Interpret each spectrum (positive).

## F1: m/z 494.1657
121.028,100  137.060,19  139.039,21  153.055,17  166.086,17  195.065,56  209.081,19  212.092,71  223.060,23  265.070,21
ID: C23H28NO11+; most likely C23H27NO11 as [M+H]+. No structure assigned. (p = 0.94). Retention time: 3.7 min.

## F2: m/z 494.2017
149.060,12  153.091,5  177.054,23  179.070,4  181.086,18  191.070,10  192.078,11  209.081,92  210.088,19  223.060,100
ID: Main product ions: 223.060 C11H11O5+, 209.081 C11H13O4+. C24H32NO10+; most likely C24H28O10 as [M+NH4]+. No structure assigned. (p = 0.99). Retention time: 4.2 min.
Possible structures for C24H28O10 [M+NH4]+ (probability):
- COc1cc(C(=O)C(COC(C)=O)Oc2c(OC)cc(C)cc2OC)cc(OC)c1OC(C)=O: 8%
- COc1cc(C(OC(C)=O)C(C)Oc2c(OC)cc(C=CC(=O)O)cc2OC)cc(OC)c1O (in silico): 4%
- something else: 88%

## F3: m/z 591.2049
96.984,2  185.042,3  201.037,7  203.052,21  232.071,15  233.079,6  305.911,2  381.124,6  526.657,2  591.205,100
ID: C27H36NaO13+; most likely C27H36O13 as [M+Na]+. No structure assigned. (p = 0.94). Retention time: 4.3 min.
Possible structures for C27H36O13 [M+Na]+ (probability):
- Guaiacylglycerol beta-sinapyl ether 7-O-glucoside, COc1cc(C(OC2OC(CO)C(O)C(O)C2O)C(CO)Oc2c(OC)cc(C=CCO)cc2OC)ccc1O: 46%
- COc1cc(C=CCO)ccc1OC(CO)C(OC1OC(CO)C(O)C(O)C1O)c1cc(OC)c(O)c(OC)c1: 13%
- Citrusin B, COc1cc(C(O)C(CO)Oc2c(OC)cc(C=CCO)cc2OC)ccc1OC1OC(CO)C(O)C(O)C1O: 6%
- something else: 35%

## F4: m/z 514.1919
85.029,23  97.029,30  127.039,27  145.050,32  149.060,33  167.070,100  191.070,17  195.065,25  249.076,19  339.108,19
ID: Fragment formulas: 195.065 C10H11O4+, 167.070 C9H11O3+, 149.060 C9H9O2+, 145.050 C6H9O4+, 127.039 C6H7O3+, 97.029 C5H5O2+. C23H32NO12+; most likely C23H28O12 as [M+NH4]+. No structure assigned. (p = 0.97). Retention time: 4.2 min.

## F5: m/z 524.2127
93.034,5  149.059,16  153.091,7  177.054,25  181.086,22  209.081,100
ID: C25H34NO11+; most likely C25H30O11 as [M+NH4]+. No structure assigned. (p = 0.90). Retention time: 4.2 min.

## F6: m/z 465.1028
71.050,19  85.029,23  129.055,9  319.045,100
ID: C21H20O12, seen as [M+H]+. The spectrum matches Myricitrin, CC1OC(Oc2c(-c3cc(O)c(O)c(O)c3)oc3cc(O)cc(O)c3c2=O)C(O)C(O)C1O (MSI level 2). Isomers are not excluded. Class: Phenylpropanoids and polyketides / Flavonoids. Retention time: 4.1 min.

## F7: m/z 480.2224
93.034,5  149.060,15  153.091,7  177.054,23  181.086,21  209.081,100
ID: C24H34NO9+; most likely C24H30O9 as [M+NH4]+. No structure assigned. (p = 0.97). Retention time: 4.1 min.

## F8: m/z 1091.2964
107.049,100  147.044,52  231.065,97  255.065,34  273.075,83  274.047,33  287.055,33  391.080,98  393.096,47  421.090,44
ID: Not annotated. Retention time: 4.2 min.

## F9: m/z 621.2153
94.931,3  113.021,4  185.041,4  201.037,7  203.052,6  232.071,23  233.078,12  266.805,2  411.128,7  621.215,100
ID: Assigned ions: 233.078 C11H14NaO4+, 203.052 C6H12NaO6+, 201.037 C6H10NaO6+, 113.021 C3H6NaO3+. C28H38NaO14+; most likely C28H38O14 as [M+Na]+. No structure assigned. (p = 0.91). Retention time: 4.3 min.
Possible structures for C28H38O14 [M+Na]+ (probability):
- COc1cc(C(OC2OC(CO)C(O)C(O)C2O)C(CO)Oc2c(OC)cc(C=CCO)cc2OC)cc(OC)c1O: 49%
- COc1cc(C(O)C(COC2OC(CO)C(O)C(O)C2O)Oc2c(OC)cc(CC=CO)cc2OC)cc(OC)c1O: 10%
- COc1cc(C(O)C(COC2C(O)OC(CO)C(O)C2O)Oc2c(OC)cc(C=CCO)cc2OC)cc(OC)c1O: 4%
- something else: 37%

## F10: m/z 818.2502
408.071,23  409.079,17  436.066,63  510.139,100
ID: Not annotated. Retention time: 4.1 min.

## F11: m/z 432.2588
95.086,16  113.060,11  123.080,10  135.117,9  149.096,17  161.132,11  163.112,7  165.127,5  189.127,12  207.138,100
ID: C21H38NO8+; most likely C21H34O8 as [M+NH4]+. No structure assigned. (p = 0.95). Retention time: 3.9 min.

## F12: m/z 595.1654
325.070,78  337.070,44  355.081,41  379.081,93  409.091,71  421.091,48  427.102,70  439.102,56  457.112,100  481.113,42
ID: Level 2: Vicenin 2 | C27H30O15 | [M+H]+ | O=c1cc(-c2ccc(O)cc2)oc2c(C3OC(CO)C(O)C(O)C3O)c(O)c(C3OC(CO)C(O)C(O)C3O)c(O)c12. Class: Phenylpropanoids and polyketides / Flavonoids. Retention time: 3.8 min.

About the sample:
Source: Goeppertia zebrina
MS platform: Orbitrap Fusion
This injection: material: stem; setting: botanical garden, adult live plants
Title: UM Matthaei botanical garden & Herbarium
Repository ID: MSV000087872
